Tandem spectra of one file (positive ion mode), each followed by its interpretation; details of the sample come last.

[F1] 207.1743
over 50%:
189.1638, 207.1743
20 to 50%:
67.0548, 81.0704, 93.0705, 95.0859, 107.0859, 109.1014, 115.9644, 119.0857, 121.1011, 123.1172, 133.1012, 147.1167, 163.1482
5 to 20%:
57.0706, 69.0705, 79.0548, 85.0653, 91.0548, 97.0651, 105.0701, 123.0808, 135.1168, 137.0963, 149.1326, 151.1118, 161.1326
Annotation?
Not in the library, but it fragments like b-Caryophyllene oxide (C=C1CCC2OC2(C)CCC2C1CC2(C)C) offset by -14.0157 = -CH2. 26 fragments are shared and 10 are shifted. Likely C14H22O, observed as [M+H]+. Suggests one CH2 fewer (demethylated form or lower homolog). The formula is firmer than the structure. Retention time: 9.8 min.
Peaks: 57.0706 = C4H9+ (loss of C10H14O); 67.0548 = C5H7+ (loss of C9H16O); 69.0705 = C5H9+ (loss of C9H14O); 79.0548 = C6H7+ (loss of C8H16O); 81.0704 = C6H9+ (loss of C8H14O); 85.0653 = C5H9O+ (loss of C9H14); 91.0548 = C7H7+ (loss of C7H16O); 93.0705 = C7H9+ (loss of C7H14O); 95.0859 = C7H11+ (loss of C7H12O); 97.0651 = C6H9O+ (loss of C8H14); 105.0701 = C8H9+ (loss of C6H14O); 107.0859 = C8H11+ (loss of C6H12O); 109.1014 = C8H13+ (loss of C6H10O); 119.0857 = C9H11+ (loss of C5H12O); 121.1011 = C9H13+ (loss of C5H10O); 123.0808 = C8H11O+ (loss of C6H12); 123.1172 = C9H15+ (loss of C5H8O); 133.1012 = C10H13+ (loss of C4H10O); 135.1168 = C10H15+ (loss of C4H8O); 137.0963 = C9H13O+ (loss of C5H10); 147.1167 = C11H15+ (loss of C3H8O); 149.1326 = C11H17+ (loss of C3H6O); 151.1118 = C10H15O+ (loss of C4H8); 161.1326 = C12H17+ (loss of C2H6O); 163.1482 = C12H19+ (loss of C2H4O); 189.1638 = C14H21+ (loss of H2O); 207.1743 = C14H23O+ (precursor)

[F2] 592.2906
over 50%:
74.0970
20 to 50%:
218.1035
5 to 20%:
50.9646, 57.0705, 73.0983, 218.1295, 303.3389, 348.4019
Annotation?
Unknown. Retention time: 9.8 min.

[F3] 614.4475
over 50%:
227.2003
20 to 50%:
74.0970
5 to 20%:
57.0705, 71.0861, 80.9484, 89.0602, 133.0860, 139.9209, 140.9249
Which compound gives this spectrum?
Composition C30H64NO11+; not identified further. Class: Fatty Acyls. Retention time: 10.2 min.
Peaks: 57.0705 = C4H9+; 71.0861 = C5H11+; 89.0602 = C4H9O2+; 133.0860 = C6H13O3+; 227.2003 = C14H27O2+

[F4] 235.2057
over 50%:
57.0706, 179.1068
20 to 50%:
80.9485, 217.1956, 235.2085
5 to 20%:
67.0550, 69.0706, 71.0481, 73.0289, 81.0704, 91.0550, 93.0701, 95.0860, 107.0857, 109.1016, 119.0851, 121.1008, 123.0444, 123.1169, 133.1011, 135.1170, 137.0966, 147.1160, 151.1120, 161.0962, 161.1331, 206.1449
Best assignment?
Composition C16H27O+; not identified further. Retention time: 10.3 min.
Peaks: 57.0706 = C4H9+ (loss of C12H18O); 67.0550 = C5H7+ (loss of C11H20O); 69.0706 = C5H9+ (loss of C11H18O); 81.0704 = C6H9+ (loss of C10H18O); 91.0550 = C7H7+ (loss of C9H20O); 93.0701 = C7H9+ (loss of C9H18O); 95.0860 = C7H11+ (loss of C9H16O); 107.0857 = C8H11+ (loss of C8H16O); 109.1016 = C8H13+ (loss of C8H14O); 119.0851 = C9H11+ (loss of C7H16O); 121.1008 = C9H13+ (loss of C7H14O); 123.1169 = C9H15+ (loss of C7H12O); 133.1011 = C10H13+ (loss of C6H14O); 135.1170 = C10H15+ (loss of C6H12O); 137.0966 = C9H13O+ (loss of C7H14); 151.1120 = C10H15O+ (loss of C6H12); 161.1331 = C12H17+ (loss of C4H10O); 217.1956 = C16H25+ (loss of H2O); 235.2085 = C16H27O+ (precursor)

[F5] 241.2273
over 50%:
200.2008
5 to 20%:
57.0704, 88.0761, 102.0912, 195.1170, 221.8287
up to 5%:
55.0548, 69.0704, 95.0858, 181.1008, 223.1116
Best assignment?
Composition C14H29N2O+; not identified further. Retention time: 9.7 min.
Peaks: 55.0548 = C4H7+ (loss of C10H22N2O); 57.0704 = C4H9+ (loss of C10H20N2O); 69.0704 = C5H9+ (loss of C9H20N2O); 88.0761 = C4H10NO+ (loss of C10H19N); 95.0858 = C7H11+ (loss of C7H18N2O); 102.0912 = C5H12NO+ (loss of C9H17N); 200.2008 = C12H26NO+ (loss of C2H3N)

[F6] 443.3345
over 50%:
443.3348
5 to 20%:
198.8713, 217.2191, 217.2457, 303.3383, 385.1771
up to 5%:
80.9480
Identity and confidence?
No annotation. Retention time: 12.4 min.

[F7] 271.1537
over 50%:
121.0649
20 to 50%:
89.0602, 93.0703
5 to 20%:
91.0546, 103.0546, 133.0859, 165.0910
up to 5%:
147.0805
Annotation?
Composition C14H23O5+; not identified further. Class: Phenol ethers. Possibly formed in the source. Retention time: 10.1 min.
Peaks: 89.0602 = C4H9O2+ (loss of C10H14O3); 91.0546 = C7H7+ (loss of C7H16O5); 93.0703 = C7H9+ (loss of C7H14O5); 103.0546 = C8H7+ (loss of C6H16O5); 121.0649 = C8H9O+ (loss of C6H14O4); 133.0859 = C6H13O3+ (loss of C8H10O2); 147.0805 = C10H11O+ (loss of C4H12O4); 165.0910 = C10H13O2+ (loss of C4H10O3)

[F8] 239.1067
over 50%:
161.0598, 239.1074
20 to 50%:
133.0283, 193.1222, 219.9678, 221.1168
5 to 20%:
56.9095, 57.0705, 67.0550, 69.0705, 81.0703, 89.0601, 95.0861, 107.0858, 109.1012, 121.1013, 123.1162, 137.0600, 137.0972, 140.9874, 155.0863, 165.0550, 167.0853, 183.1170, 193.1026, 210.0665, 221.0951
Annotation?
Composition C16H15O2+; not identified further. Retention time: 9.5 min.
Peaks: 57.0705 = C4H9+ (loss of C12H6O2); 67.0550 = C5H7+ (loss of C11H8O2); 69.0705 = C5H9+ (loss of C11H6O2); 81.0703 = C6H9+ (loss of C10H6O2); 107.0858 = C8H11+ (loss of C8H4O2); 133.0283 = C8H5O2+ (loss of C8H10); 137.0600 = C8H9O2+ (loss of C8H6); 155.0863 = C12H11+ (loss of C4H4O2); 161.0598 = C10H9O2+ (loss of C6H6); 167.0853 = C13H11+ (loss of C3H4O2); 183.1170 = C14H15+ (loss of C2O2); 193.1026 = C15H13+ (loss of CH2O2); 239.1074 = C16H15O2+ (precursor)

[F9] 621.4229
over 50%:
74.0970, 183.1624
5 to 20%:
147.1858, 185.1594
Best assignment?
Not annotated. Retention time: 10.3 min.

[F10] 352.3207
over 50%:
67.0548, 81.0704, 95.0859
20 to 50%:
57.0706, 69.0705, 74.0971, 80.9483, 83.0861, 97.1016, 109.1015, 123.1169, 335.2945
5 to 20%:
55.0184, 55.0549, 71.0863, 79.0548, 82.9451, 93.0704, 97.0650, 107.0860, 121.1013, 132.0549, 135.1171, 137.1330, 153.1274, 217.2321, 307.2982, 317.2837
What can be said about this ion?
Composition C22H42NO2+; not identified further. Class: Fatty Acyls. Retention time: 10.7 min.
Peaks: 55.0184 = C3H3O+; 55.0549 = C4H7+; 57.0706 = C4H9+; 67.0548 = C5H7+; 69.0705 = C5H9+; 71.0863 = C5H11+; 79.0548 = C6H7+; 81.0704 = C6H9+; 83.0861 = C6H11+; 93.0704 = C7H9+; 95.0859 = C7H11+; 97.0650 = C6H9O+; 97.1016 = C7H13+; 107.0860 = C8H11+; 109.1015 = C8H13+; 121.1013 = C9H13+; 123.1169 = C9H15+; 135.1171 = C10H15+; 137.1330 = C10H17+; 153.1274 = C10H17O+ (loss of C12H25NO); 335.2945 = C22H39O2+ (loss of NH3)

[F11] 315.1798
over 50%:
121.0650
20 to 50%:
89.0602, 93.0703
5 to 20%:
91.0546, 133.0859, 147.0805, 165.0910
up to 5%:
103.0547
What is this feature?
Composition C16H27O6+; not identified further. Class: Phenol ethers. Possibly formed in the source. Retention time: 10.1 min.
Peaks: 89.0602 = C4H9O2+; 91.0546 = C7H7+; 93.0703 = C7H9+; 103.0547 = C8H7+; 121.0650 = C8H9O+ (loss of C8H18O5); 133.0859 = C6H13O3+ (loss of C10H14O3); 147.0805 = C10H11O+ (loss of C6H16O5); 165.0910 = C10H13O2+ (loss of C6H14O4)

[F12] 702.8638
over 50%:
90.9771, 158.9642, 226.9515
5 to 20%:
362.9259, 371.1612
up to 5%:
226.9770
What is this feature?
Not annotated. Retention time: 13.3 min.

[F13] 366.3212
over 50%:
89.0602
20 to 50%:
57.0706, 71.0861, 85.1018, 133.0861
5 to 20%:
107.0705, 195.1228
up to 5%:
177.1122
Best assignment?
Likely formula C19H40O5 ([M+NH4]+, ion C19H44NO5+). Class: Organooxygen compounds. Retention time: 10.2 min.
Structure candidates for C19H40O5 [M+NH4]+, most likely first: 2-[2-[2-(2-undecoxyethoxy)ethoxy]ethoxy]ethanol, CCCCCCCCCCCOCCOCCOCCOCCO (50%); 2-[2-[2-[2-(9-methyldecoxy)ethoxy]ethoxy]ethoxy]ethanol, CC(C)CCCCCCCCOCCOCCOCCOCCO (4%); something else (46%)
Peaks: 57.0706 = C4H9+; 71.0861 = C5H11+; 85.1018 = C6H13+; 107.0705 = C4H11O3+; 195.1228 = C8H19O5+ (loss of C11H25N)

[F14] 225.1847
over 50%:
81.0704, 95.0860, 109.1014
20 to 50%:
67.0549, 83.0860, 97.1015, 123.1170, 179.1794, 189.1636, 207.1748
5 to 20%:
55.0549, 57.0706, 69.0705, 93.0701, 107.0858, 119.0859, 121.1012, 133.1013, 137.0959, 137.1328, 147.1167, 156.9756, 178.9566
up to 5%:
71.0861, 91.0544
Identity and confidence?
Composition C14H25O2+; not identified further. Retention time: 9.7 min.
Peaks: 55.0549 = C4H7+ (loss of C10H18O2); 57.0706 = C4H9+ (loss of C10H16O2); 67.0549 = C5H7+ (loss of C9H18O2); 69.0705 = C5H9+ (loss of C9H16O2); 71.0861 = C5H11+ (loss of C9H14O2); 81.0704 = C6H9+ (loss of C8H16O2); 83.0860 = C6H11+ (loss of C8H14O2); 91.0544 = C7H7+ (loss of C7H18O2); 93.0701 = C7H9+ (loss of C7H16O2); 95.0860 = C7H11+ (loss of C7H14O2); 97.1015 = C7H13+ (loss of C7H12O2); 107.0858 = C8H11+ (loss of C6H14O2); 109.1014 = C8H13+ (loss of C6H12O2); 119.0859 = C9H11+ (loss of C5H14O2); 121.1012 = C9H13+ (loss of C5H12O2); 123.1170 = C9H15+ (loss of C5H10O2); 137.0959 = C9H13O+ (loss of C5H12O); 137.1328 = C10H17+ (loss of C4H8O2); 147.1167 = C11H15+ (loss of C3H10O2); 179.1794 = C13H23+ (loss of CH2O2); 189.1636 = C14H21+ (loss of 2 H2O); 207.1748 = C14H23O+ (loss of H2O)

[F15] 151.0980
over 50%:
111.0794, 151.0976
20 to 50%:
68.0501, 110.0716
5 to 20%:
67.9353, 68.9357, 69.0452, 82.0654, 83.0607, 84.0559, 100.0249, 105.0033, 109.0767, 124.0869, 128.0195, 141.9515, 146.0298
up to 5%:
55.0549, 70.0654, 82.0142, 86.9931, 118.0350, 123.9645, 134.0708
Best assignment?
Composition C7H11N4+; not identified further. Retention time: 14.3 min.
Peaks: 55.0549 = C4H7+ (loss of C3H4N4); 68.0501 = C4H6N+ (loss of C3H5N3); 69.0452 = C3H5N2+ (loss of C4H6N2); 70.0654 = C4H8N+ (loss of C3H3N3); 82.0654 = C5H8N+ (loss of C2H3N3); 83.0607 = C4H7N2+ (loss of C3H4N2); 84.0559 = C3H6N3+ (loss of C4H5N); 109.0767 = C6H9N2+ (loss of CH2N2); 110.0716 = C5H8N3+ (loss of C2H3N); 124.0869 = C6H10N3+ (loss of HCN); 134.0708 = C7H8N3+ (loss of NH3); 151.0976 = C7H11N4+ (precursor)

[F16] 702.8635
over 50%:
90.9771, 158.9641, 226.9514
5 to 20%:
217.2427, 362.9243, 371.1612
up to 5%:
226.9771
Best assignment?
Not annotated. Retention time: 13.6 min.

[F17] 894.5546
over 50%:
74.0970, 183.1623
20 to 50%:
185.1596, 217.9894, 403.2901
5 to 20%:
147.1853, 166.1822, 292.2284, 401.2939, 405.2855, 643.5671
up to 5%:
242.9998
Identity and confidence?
No confident match or formula. Retention time: 10.4 min.

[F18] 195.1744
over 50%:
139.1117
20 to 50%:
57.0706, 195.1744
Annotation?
Likely formula C13H22O ([M+H]+, ion C13H23O+). Retention time: 9.8 min.
Peaks: 57.0706 = C4H9+ (loss of C9H14O); 139.1117 = C9H15O+ (loss of C4H8); 195.1744 = C13H23O+ (precursor)

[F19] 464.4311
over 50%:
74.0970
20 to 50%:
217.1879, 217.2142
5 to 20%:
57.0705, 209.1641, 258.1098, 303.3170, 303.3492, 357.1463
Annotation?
No confident match or formula. Retention time: 11.7 min.

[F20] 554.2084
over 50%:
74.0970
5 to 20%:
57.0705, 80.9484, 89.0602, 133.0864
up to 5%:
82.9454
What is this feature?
Composition C35H33KNO3+; not identified further. This ion alone may not settle the call. Retention time: 10.6 min.
Peaks: 57.0705 = C4H9+; 74.0970 = C4H12N+

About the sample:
Source given for the study: environmental samples
Mass spectrometer: Q Exactive
Material: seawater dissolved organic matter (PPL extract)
Setting: shipboard incubation experiment
Method: LC-MS/MS positive mode, Q Exactive
Dataset: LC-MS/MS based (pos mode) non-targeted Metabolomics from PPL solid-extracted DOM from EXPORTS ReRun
